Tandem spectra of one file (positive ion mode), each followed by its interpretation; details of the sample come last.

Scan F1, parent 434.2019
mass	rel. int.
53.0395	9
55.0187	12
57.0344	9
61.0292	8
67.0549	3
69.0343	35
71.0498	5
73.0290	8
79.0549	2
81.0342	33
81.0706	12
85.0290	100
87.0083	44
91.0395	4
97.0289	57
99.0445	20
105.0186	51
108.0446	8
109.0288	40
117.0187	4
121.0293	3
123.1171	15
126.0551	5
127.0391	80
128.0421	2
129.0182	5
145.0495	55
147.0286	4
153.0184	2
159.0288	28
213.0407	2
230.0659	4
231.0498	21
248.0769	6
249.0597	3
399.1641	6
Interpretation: Likely formula C19H28O10 ([M+NH4]+, ion C19H32NO10+). Confidence 0.97. Collision energy 27.5.
Peak assignments: 399.1641 C19H27O9+ (loss of H2O + NH3); 248.0769 C9H14NO7+; 231.0498 C9H11O7+; 159.0288 C6H7O5+; 145.0495 C6H9O4+; 129.0182 C5H5O4+; 127.0391 C6H7O3+; 123.1171 C9H15+; 117.0187 C4H5O4+; 109.0288 C6H5O2+; 105.0186 C3H5O4+; 99.0445 C5H7O2+; 97.0289 C5H5O2+; 87.0083 C3H3O3+; 85.0290 C4H5O2+; 81.0706 C6H9+; 81.0342 C5H5O+; 73.0290 C3H5O2+; 71.0498 C4H7O+; 69.0343 C4H5O+; 61.0292 C2H5O2+; 57.0344 C3H5O+; 55.0187 C3H3O+; 53.0395 C4H5+

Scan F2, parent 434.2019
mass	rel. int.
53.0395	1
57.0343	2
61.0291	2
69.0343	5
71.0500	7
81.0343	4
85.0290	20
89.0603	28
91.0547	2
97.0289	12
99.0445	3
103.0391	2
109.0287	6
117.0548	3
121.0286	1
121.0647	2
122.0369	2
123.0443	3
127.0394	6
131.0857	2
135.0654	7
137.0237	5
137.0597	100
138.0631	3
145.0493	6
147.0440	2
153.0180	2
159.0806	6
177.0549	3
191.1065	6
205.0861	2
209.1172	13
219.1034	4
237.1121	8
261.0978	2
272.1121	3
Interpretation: Likely formula C19H28O10 ([M+NH4]+, ion C19H32NO10+). Confidence 0.99. Collision energy 27.5.
Peak assignments: 237.1121 C13H17O4+; 209.1172 C12H17O3+; 191.1065 C12H15O2+; 159.0806 C11H11O+; 145.0493 C6H9O4+; 137.0597 C8H9O2+; 137.0237 C7H5O3+; 135.0654 C5H11O4+; 127.0394 C6H7O3+; 109.0287 C6H5O2+; 97.0289 C5H5O2+; 89.0603 C4H9O2+; 85.0290 C4H5O2+; 81.0343 C5H5O+; 71.0500 C4H7O+; 69.0343 C4H5O+

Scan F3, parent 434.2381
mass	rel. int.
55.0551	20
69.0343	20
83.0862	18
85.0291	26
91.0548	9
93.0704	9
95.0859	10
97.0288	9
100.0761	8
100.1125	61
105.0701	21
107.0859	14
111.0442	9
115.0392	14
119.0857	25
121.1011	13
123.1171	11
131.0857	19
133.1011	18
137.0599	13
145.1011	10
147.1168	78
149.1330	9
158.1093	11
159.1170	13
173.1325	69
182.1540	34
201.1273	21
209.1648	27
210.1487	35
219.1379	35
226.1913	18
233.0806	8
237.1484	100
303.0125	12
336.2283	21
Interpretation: Composition C20H36NO9+; not identified further. Confidence 0.99. Collision energy 27.5.
Peak assignments: 237.1484 C14H21O3+; 233.0806 C13H13O4+; 219.1379 C14H19O2+; 210.1487 C12H20NO2+; 201.1273 C14H17O+; 182.1540 C11H20NO+; 173.1325 C13H17+; 159.1170 C12H15+; 158.1093 C12H14+•; 149.1330 C11H17+; 147.1168 C11H15+; 145.1011 C11H13+; 137.0599 C8H9O2+; 133.1011 C10H13+; 131.0857 C10H11+; 123.1171 C9H15+; 121.1011 C9H13+; 119.0857 C9H11+; 115.0392 C5H7O3+; 111.0442 C6H7O2+; 107.0859 C8H11+; 105.0701 C8H9+; 97.0288 C5H5O2+; 95.0859 C7H11+; 93.0704 C7H9+; 91.0548 C7H7+; 85.0291 C4H5O2+; 83.0862 C6H11+; 69.0343 C4H5O+; 55.0551 C4H7+

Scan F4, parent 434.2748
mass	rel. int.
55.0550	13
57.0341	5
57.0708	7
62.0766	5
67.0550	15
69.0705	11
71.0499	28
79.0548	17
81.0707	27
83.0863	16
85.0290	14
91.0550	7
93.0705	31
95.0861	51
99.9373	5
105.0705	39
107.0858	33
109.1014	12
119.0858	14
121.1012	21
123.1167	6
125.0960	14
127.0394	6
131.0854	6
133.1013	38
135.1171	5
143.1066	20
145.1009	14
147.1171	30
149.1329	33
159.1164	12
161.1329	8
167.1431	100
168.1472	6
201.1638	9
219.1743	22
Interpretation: Likely formula C21H36O8 ([M+NH4]+, ion C21H40NO8+). Confidence 0.98. Collision energy 27.5.
Peak assignments: 219.1743 C15H23O+; 201.1638 C15H21+; 167.1431 C11H19O+; 161.1329 C12H17+; 159.1164 C12H15+; 149.1329 C11H17+; 147.1171 C11H15+; 145.1009 C11H13+; 143.1066 C8H15O2+; 135.1171 C10H15+; 133.1013 C10H13+; 131.0854 C10H11+; 127.0394 C6H7O3+; 125.0960 C8H13O+; 123.1167 C9H15+; 121.1012 C9H13+; 119.0858 C9H11+; 109.1014 C8H13+; 107.0858 C8H11+; 105.0705 C8H9+; 95.0861 C7H11+; 93.0705 C7H9+; 91.0550 C7H7+; 85.0290 C4H5O2+; 83.0863 C6H11+; 81.0707 C6H9+; 79.0548 C6H7+; 71.0499 C4H7O+; 69.0705 C5H9+; 67.0550 C5H7+; 57.0708 C4H9+; 57.0341 C3H5O+; 55.0550 C4H7+

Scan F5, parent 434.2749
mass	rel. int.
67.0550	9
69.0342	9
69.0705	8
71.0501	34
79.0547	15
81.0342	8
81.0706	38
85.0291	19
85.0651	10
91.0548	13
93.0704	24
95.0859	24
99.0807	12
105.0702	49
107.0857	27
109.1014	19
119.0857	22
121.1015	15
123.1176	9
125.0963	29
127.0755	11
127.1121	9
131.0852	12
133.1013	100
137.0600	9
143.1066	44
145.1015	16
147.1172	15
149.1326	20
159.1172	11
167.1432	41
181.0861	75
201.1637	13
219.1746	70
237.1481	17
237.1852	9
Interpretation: Likely formula C21H36O8 ([M+NH4]+, ion C21H40NO8+). Confidence 0.96. Collision energy 27.5.
Peak assignments: 237.1852 C15H25O2+; 237.1481 C14H21O3+; 219.1746 C15H23O+; 201.1637 C15H21+; 181.0861 C10H13O3+; 167.1432 C11H19O+; 159.1172 C12H15+; 149.1326 C11H17+; 147.1172 C11H15+; 145.1015 C11H13+; 143.1066 C8H15O2+; 137.0600 C8H9O2+; 133.1013 C10H13+; 131.0852 C10H11+; 127.1121 C8H15O+; 127.0755 C7H11O2+; 125.0963 C8H13O+; 123.1176 C9H15+; 121.1015 C9H13+; 119.0857 C9H11+; 109.1014 C8H13+; 107.0857 C8H11+; 105.0702 C8H9+; 99.0807 C6H11O+; 95.0859 C7H11+; 93.0704 C7H9+; 91.0548 C7H7+; 85.0651 C5H9O+; 85.0291 C4H5O2+; 81.0706 C6H9+; 81.0342 C5H5O+; 79.0547 C6H7+; 71.0501 C4H7O+; 69.0705 C5H9+; 69.0342 C4H5O+; 67.0550 C5H7+

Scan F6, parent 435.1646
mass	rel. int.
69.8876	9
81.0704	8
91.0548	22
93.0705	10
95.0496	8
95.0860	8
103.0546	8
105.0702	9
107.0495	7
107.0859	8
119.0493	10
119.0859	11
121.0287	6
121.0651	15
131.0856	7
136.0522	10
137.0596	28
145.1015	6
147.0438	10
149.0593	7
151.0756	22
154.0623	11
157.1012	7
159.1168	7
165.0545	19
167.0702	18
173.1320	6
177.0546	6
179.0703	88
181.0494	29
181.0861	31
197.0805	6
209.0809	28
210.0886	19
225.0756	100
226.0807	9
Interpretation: Tentative composition C22H27O9+. Confidence 0.87. Collision energy 27.5.
Peak assignments: 225.0756 C11H13O5+; 210.0886 C11H14O4+•; 209.0809 C11H13O4+; 197.0805 C10H13O4+; 181.0861 C10H13O3+; 181.0494 C9H9O4+; 179.0703 C10H11O3+; 177.0546 C10H9O3+; 173.1320 C13H17+; 167.0702 C9H11O3+; 165.0545 C9H9O3+; 159.1168 C12H15+; 157.1012 C12H13+; 154.0623 C8H10O3+•; 151.0756 C9H11O2+; 149.0593 C9H9O2+; 147.0438 C9H7O2+; 145.1015 C11H13+; 137.0596 C8H9O2+; 136.0522 C8H8O2+•; 131.0856 C10H11+; 121.0651 C8H9O+; 121.0287 C7H5O2+; 119.0859 C9H11+; 119.0493 C8H7O+; 107.0859 C8H11+; 107.0495 C7H7O+; 105.0702 C8H9+; 103.0546 C8H7+; 95.0860 C7H11+; 95.0496 C6H7O+; 93.0705 C7H9+; 91.0548 C7H7+; 81.0704 C6H9+

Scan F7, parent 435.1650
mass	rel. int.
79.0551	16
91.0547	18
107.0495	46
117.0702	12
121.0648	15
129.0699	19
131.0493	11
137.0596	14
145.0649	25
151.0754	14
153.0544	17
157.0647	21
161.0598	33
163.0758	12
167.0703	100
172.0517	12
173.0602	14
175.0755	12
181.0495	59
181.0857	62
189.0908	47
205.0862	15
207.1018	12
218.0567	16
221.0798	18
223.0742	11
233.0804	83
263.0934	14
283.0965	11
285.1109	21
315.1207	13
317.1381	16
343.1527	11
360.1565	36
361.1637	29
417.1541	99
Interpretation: Likely formula C22H26O9 ([M+H]+, ion C22H27O9+). Confidence 0.92. Collision energy 27.5.
Peak assignments: 417.1541 C22H25O8+ (loss of H2O); 360.1565 C20H24O6+•; 317.1381 C18H21O5+; 283.0965 C17H15O4+; 233.0804 C13H13O4+; 218.0567 C12H10O4+•; 207.1018 C12H15O3+; 205.0862 C12H13O3+; 189.0908 C12H13O2+; 181.0857 C10H13O3+; 181.0495 C9H9O4+; 175.0755 C11H11O2+; 173.0602 C11H9O2+; 172.0517 C11H8O2+•; 167.0703 C9H11O3+; 163.0758 C10H11O2+; 161.0598 C10H9O2+; 157.0647 C11H9O+; 153.0544 C8H9O3+; 151.0754 C9H11O2+; 145.0649 C10H9O+; 137.0596 C8H9O2+; 131.0493 C9H7O+; 129.0699 C10H9+; 121.0648 C8H9O+; 117.0702 C9H9+; 107.0495 C7H7O+; 91.0547 C7H7+; 79.0551 C6H7+

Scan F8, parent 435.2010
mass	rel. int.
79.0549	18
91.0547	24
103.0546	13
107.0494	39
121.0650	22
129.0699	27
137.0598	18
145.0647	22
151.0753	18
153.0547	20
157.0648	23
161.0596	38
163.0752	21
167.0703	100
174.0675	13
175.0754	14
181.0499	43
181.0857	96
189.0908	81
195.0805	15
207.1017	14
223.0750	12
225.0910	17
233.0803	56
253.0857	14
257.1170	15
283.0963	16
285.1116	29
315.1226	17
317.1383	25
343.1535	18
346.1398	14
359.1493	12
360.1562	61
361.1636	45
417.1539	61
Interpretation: Composition C23H31O8+; not identified further. Confidence 0.99. Collision energy 27.5.
Peak assignments: 360.1562 C20H24O6+•; 359.1493 C20H23O6+ (loss of C3H8O2); 343.1535 C20H23O5+ (loss of C3H8O3); 317.1383 C18H21O5+; 315.1226 C18H19O5+; 285.1116 C17H17O4+; 257.1170 C16H17O3+; 233.0803 C13H13O4+; 225.0910 C15H13O2+; 223.0750 C15H11O2+; 207.1017 C12H15O3+; 195.0805 C14H11O+; 189.0908 C12H13O2+; 181.0857 C10H13O3+; 181.0499 C9H9O4+; 175.0754 C11H11O2+; 174.0675 C11H10O2+•; 167.0703 C9H11O3+; 163.0752 C10H11O2+; 161.0596 C10H9O2+; 157.0648 C11H9O+; 153.0547 C8H9O3+; 151.0753 C9H11O2+; 145.0647 C10H9O+; 137.0598 C8H9O2+; 129.0699 C10H9+; 121.0650 C8H9O+; 107.0494 C7H7O+; 103.0546 C8H7+; 91.0547 C7H7+; 79.0549 C6H7+

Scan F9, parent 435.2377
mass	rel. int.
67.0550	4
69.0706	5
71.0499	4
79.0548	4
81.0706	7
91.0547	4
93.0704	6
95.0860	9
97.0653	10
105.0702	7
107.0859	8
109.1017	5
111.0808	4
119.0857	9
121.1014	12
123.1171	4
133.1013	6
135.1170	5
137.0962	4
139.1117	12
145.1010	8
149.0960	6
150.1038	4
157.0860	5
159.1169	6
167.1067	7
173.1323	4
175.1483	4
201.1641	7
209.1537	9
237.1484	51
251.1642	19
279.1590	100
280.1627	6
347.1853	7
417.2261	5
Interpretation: Tentative composition C24H35O7+. Confidence 0.89. Collision energy 27.5.
Peak assignments: 347.1853 C20H27O5+ (loss of C4H8O2); 279.1590 C16H23O4+; 251.1642 C15H23O3+; 237.1484 C14H21O3+; 209.1537 C13H21O2+; 201.1641 C15H21+; 167.1067 C10H15O2+; 159.1169 C12H15+; 157.0860 C8H13O3+; 149.0960 C10H13O+; 145.1010 C11H13+; 139.1117 C9H15O+; 137.0962 C9H13O+; 135.1170 C10H15+; 133.1013 C10H13+; 123.1171 C9H15+; 121.1014 C9H13+; 119.0857 C9H11+; 109.1017 C8H13+; 107.0859 C8H11+; 105.0702 C8H9+; 97.0653 C6H9O+; 95.0860 C7H11+; 93.0704 C7H9+; 81.0706 C6H9+; 71.0499 C4H7O+; 69.0706 C5H9+; 67.0550 C5H7+

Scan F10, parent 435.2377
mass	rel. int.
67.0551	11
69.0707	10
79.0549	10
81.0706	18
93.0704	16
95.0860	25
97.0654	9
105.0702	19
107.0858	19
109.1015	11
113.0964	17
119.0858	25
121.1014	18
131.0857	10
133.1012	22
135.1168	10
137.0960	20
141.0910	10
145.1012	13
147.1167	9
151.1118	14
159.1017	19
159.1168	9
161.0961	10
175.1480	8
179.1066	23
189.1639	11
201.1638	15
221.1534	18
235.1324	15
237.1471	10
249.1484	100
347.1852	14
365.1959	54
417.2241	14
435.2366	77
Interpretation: Tentative composition C24H35O7+. Confidence 0.81. Collision energy 27.5.
Peak assignments: 435.2366 C24H35O7+ (precursor); 365.1959 C20H29O6+ (loss of C4H6O); 347.1852 C20H27O5+ (loss of C4H8O2); 249.1484 C15H21O3+; 235.1324 C14H19O3+; 221.1534 C14H21O2+; 201.1638 C15H21+; 189.1639 C14H21+; 179.1066 C11H15O2+; 175.1480 C13H19+; 161.0961 C11H13O+; 159.1168 C12H15+; 159.1017 C8H15O3+; 151.1118 C10H15O+; 147.1167 C11H15+; 145.1012 C11H13+; 141.0910 C8H13O2+; 137.0960 C9H13O+; 135.1168 C10H15+; 133.1012 C10H13+; 131.0857 C10H11+; 121.1014 C9H13+; 119.0858 C9H11+; 113.0964 C7H13O+; 109.1015 C8H13+; 107.0858 C8H11+; 105.0702 C8H9+; 97.0654 C6H9O+; 95.0860 C7H11+; 93.0704 C7H9+; 81.0706 C6H9+; 79.0549 C6H7+; 69.0707 C5H9+; 67.0551 C5H7+

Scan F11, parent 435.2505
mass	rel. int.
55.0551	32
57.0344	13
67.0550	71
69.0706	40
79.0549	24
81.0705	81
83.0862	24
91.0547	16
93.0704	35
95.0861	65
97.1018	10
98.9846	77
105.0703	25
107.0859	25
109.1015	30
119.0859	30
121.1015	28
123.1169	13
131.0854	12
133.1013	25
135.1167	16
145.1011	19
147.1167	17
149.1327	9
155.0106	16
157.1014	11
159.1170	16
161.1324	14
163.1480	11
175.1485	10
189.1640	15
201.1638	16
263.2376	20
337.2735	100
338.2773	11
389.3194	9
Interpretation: Likely formula C21H39O7P ([M+H]+, ion C21H40O7P+). Class: Glycerophospholipids. Confidence 0.92. Collision energy 27.5.
Peak assignments: 337.2735 C21H37O3+ (loss of H3PO4); 263.2376 C18H31O+; 201.1638 C15H21+; 189.1640 C14H21+; 175.1485 C13H19+; 163.1480 C12H19+; 161.1324 C12H17+; 159.1170 C12H15+; 157.1014 C12H13+; 155.0106 C3H8O5P+; 149.1327 C11H17+; 147.1167 C11H15+; 145.1011 C11H13+; 135.1167 C10H15+; 133.1013 C10H13+; 131.0854 C10H11+; 123.1169 C9H15+; 121.1015 C9H13+; 119.0859 C9H11+; 109.1015 C8H13+; 107.0859 C8H11+; 105.0703 C8H9+; 98.9846 H4O4P+; 97.1018 C7H13+; 95.0861 C7H11+; 93.0704 C7H9+; 91.0547 C7H7+; 83.0862 C6H11+; 81.0705 C6H9+; 79.0549 C6H7+; 69.0706 C5H9+; 67.0550 C5H7+; 57.0344 C3H5O+; 55.0551 C4H7+

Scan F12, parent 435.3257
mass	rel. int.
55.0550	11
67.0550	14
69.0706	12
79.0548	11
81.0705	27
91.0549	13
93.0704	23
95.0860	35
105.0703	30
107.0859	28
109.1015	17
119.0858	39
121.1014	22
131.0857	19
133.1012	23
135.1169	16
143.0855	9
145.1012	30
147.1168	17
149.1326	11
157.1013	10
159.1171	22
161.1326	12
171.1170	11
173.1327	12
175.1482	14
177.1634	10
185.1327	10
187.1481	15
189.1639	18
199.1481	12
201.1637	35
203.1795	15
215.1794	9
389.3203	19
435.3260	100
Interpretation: Composition C30H43O2+; not identified further. Confidence 1.00. Collision energy 27.5.
Peak assignments: 435.3260 C30H43O2+ (precursor); 389.3203 C29H41+ (loss of CH2O2); 215.1794 C16H23+; 203.1795 C15H23+; 201.1637 C15H21+; 199.1481 C15H19+; 189.1639 C14H21+; 187.1481 C14H19+; 185.1327 C14H17+; 177.1634 C13H21+; 175.1482 C13H19+; 173.1327 C13H17+; 171.1170 C13H15+; 161.1326 C12H17+; 159.1171 C12H15+; 157.1013 C12H13+; 149.1326 C11H17+; 147.1168 C11H15+; 145.1012 C11H13+; 143.0855 C11H11+; 135.1169 C10H15+; 133.1012 C10H13+; 131.0857 C10H11+; 121.1014 C9H13+; 119.0858 C9H11+; 109.1015 C8H13+; 107.0859 C8H11+; 105.0703 C8H9+; 95.0860 C7H11+; 93.0704 C7H9+; 91.0549 C7H7+; 81.0705 C6H9+; 79.0548 C6H7+; 69.0706 C5H9+; 67.0550 C5H7+; 55.0550 C4H7+

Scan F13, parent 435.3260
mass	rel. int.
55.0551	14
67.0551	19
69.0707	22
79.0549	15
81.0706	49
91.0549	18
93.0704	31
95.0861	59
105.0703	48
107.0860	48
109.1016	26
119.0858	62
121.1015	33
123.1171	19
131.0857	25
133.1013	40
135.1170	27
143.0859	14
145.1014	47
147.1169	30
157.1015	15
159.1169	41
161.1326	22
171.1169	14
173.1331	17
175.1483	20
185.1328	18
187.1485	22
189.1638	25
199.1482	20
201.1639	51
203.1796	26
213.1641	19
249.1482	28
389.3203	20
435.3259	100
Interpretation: Composition C30H43O2+; not identified further. Class: Prenol lipids. Confidence 1.00. Collision energy 27.5.
Peak assignments: 435.3259 C30H43O2+ (precursor); 389.3203 C29H41+ (loss of CH2O2); 213.1641 C16H21+; 203.1796 C15H23+; 201.1639 C15H21+; 199.1482 C15H19+; 189.1638 C14H21+; 187.1485 C14H19+; 185.1328 C14H17+; 175.1483 C13H19+; 173.1331 C13H17+; 171.1169 C13H15+; 161.1326 C12H17+; 159.1169 C12H15+; 157.1015 C12H13+; 147.1169 C11H15+; 145.1014 C11H13+; 143.0859 C11H11+; 135.1170 C10H15+; 133.1013 C10H13+; 131.0857 C10H11+; 123.1171 C9H15+; 121.1015 C9H13+; 119.0858 C9H11+; 109.1016 C8H13+; 107.0860 C8H11+; 105.0703 C8H9+; 95.0861 C7H11+; 93.0704 C7H9+; 91.0549 C7H7+; 81.0706 C6H9+; 79.0549 C6H7+; 69.0707 C5H9+; 67.0551 C5H7+; 55.0551 C4H7+

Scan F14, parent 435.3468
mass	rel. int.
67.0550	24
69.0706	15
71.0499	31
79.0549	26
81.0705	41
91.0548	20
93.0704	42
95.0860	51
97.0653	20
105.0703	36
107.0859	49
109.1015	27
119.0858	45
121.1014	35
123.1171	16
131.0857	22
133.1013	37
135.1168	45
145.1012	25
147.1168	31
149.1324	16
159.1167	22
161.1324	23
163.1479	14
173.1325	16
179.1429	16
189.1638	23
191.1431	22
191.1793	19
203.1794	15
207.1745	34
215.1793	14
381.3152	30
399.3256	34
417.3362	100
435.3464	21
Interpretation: Level 3: related to the [M+H]+ ion of Protopanaxatriol, CC(C)=CCCC(C)(O)C1CCC2(C)C1C(O)CC1C3(C)CCC(O)C(C)(C)C3C(O)CC12C, with -C3H6 (-42.0470 Da). Formula C27H46O4, [M+H]+. Treat the relationship as a lead only. Collision energy 27.5.
Peak assignments: 435.3464 C27H47O4+ (precursor); 417.3362 C27H45O3+ (loss of H2O); 399.3256 C27H43O2+ (loss of 2 H2O); 381.3152 C27H41O+ (loss of 3 H2O); 215.1793 C16H23+; 207.1745 C14H23O+; 203.1794 C15H23+; 191.1793 C14H23+; 189.1638 C14H21+; 179.1429 C12H19O+; 173.1325 C13H17+; 163.1479 C12H19+; 161.1324 C12H17+; 159.1167 C12H15+; 149.1324 C11H17+; 147.1168 C11H15+; 145.1012 C11H13+; 135.1168 C10H15+; 133.1013 C10H13+; 131.0857 C10H11+; 123.1171 C9H15+; 121.1014 C9H13+; 119.0858 C9H11+; 109.1015 C8H13+; 107.0859 C8H11+; 105.0703 C8H9+; 95.0860 C7H11+; 93.0704 C7H9+; 91.0548 C7H7+; 81.0705 C6H9+; 79.0549 C6H7+; 69.0706 C5H9+; 67.0550 C5H7+

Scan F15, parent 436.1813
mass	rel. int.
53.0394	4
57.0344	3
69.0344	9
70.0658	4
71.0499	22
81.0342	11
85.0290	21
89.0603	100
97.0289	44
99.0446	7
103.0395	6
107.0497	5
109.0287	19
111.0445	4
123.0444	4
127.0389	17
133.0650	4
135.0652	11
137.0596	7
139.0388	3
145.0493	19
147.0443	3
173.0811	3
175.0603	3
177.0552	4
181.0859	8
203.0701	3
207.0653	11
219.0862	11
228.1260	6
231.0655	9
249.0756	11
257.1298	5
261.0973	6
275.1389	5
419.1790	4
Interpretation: Likely formula C18H26O11 ([M+NH4]+, ion C18H30NO11+). Class: Organooxygen compounds. Confidence 0.96. Collision energy 27.5.
Peak assignments: 261.0973 C11H17O7+; 231.0655 C13H11O4+; 219.0862 C9H15O6+; 207.0653 C11H11O4+; 181.0859 C10H13O3+; 177.0552 C10H9O3+; 145.0493 C6H9O4+; 137.0596 C8H9O2+; 135.0652 C5H11O4+; 127.0389 C6H7O3+; 111.0445 C6H7O2+; 109.0287 C6H5O2+; 107.0497 C7H7O+; 103.0395 C4H7O3+; 99.0446 C5H7O2+; 97.0289 C5H5O2+; 89.0603 C4H9O2+; 85.0290 C4H5O2+; 81.0342 C5H5O+; 71.0499 C4H7O+; 69.0344 C4H5O+; 53.0394 C4H5+

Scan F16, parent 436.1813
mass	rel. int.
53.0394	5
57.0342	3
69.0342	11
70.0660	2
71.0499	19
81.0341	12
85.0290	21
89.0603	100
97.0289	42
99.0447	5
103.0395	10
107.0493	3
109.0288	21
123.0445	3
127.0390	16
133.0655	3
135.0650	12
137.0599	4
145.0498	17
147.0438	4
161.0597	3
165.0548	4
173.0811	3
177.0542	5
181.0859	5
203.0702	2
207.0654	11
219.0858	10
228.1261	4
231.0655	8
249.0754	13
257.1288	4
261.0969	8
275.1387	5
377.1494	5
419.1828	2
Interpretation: Likely formula C18H26O11 ([M+NH4]+, ion C18H30NO11+). Class: Organooxygen compounds. Confidence 0.97. Collision energy 27.5.
Peak assignments: 261.0969 C11H17O7+; 231.0655 C13H11O4+; 219.0858 C9H15O6+; 207.0654 C11H11O4+; 181.0859 C10H13O3+; 177.0542 C10H9O3+; 145.0498 C6H9O4+; 137.0599 C8H9O2+; 135.0650 C5H11O4+; 127.0390 C6H7O3+; 109.0288 C6H5O2+; 103.0395 C4H7O3+; 99.0447 C5H7O2+; 97.0289 C5H5O2+; 89.0603 C4H9O2+; 85.0290 C4H5O2+; 81.0341 C5H5O+; 71.0499 C4H7O+; 69.0342 C4H5O+; 53.0394 C4H5+

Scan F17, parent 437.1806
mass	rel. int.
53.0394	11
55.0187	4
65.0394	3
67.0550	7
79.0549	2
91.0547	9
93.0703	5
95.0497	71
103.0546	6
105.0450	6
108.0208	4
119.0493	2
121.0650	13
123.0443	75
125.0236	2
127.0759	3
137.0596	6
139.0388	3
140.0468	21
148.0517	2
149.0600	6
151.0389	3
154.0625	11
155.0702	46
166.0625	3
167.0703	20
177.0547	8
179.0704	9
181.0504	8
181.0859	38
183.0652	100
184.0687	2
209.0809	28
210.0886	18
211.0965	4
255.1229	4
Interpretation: Likely formula C22H28O9 ([M+H]+, ion C22H29O9+). Confidence 0.96. Collision energy 27.5.
Peak assignments: 255.1229 C13H19O5+; 210.0886 C11H14O4+•; 209.0809 C11H13O4+; 183.0652 C9H11O4+; 181.0859 C10H13O3+; 181.0504 C9H9O4+; 179.0704 C10H11O3+; 177.0547 C10H9O3+; 167.0703 C9H11O3+; 155.0702 C8H11O3+; 154.0625 C8H10O3+•; 149.0600 C9H9O2+; 140.0468 C7H8O3+•; 137.0596 C8H9O2+; 123.0443 C7H7O2+; 121.0650 C8H9O+; 103.0546 C8H7+; 95.0497 C6H7O+; 93.0703 C7H9+; 91.0547 C7H7+; 67.0550 C5H7+; 55.0187 C3H3O+; 53.0394 C4H5+

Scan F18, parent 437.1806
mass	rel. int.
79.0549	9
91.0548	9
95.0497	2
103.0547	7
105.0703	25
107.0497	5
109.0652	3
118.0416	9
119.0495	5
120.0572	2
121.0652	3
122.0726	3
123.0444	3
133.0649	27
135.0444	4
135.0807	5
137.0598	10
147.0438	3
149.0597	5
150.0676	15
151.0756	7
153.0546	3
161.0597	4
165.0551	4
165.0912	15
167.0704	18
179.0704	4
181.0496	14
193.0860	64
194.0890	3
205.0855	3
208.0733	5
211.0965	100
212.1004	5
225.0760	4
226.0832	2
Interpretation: Likely formula C22H28O9 ([M+H]+, ion C22H29O9+). Confidence 0.85. Collision energy 27.5.
Peak assignments: 225.0760 C11H13O5+; 211.0965 C11H15O4+; 193.0860 C11H13O3+; 181.0496 C9H9O4+; 179.0704 C10H11O3+; 167.0704 C9H11O3+; 165.0912 C10H13O2+; 165.0551 C9H9O3+; 161.0597 C10H9O2+; 151.0756 C9H11O2+; 150.0676 C9H10O2+•; 149.0597 C9H9O2+; 137.0598 C8H9O2+; 135.0807 C9H11O+; 133.0649 C9H9O+; 119.0495 C8H7O+; 107.0497 C7H7O+; 105.0703 C8H9+; 103.0547 C8H7+; 91.0548 C7H7+; 79.0549 C6H7+

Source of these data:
Source given for the study: Callistemon rigidus
Acquired on: Q Exactive
Data set: Reference metabolome of Callistemon rigidus, several tissues, redundant spectra removed
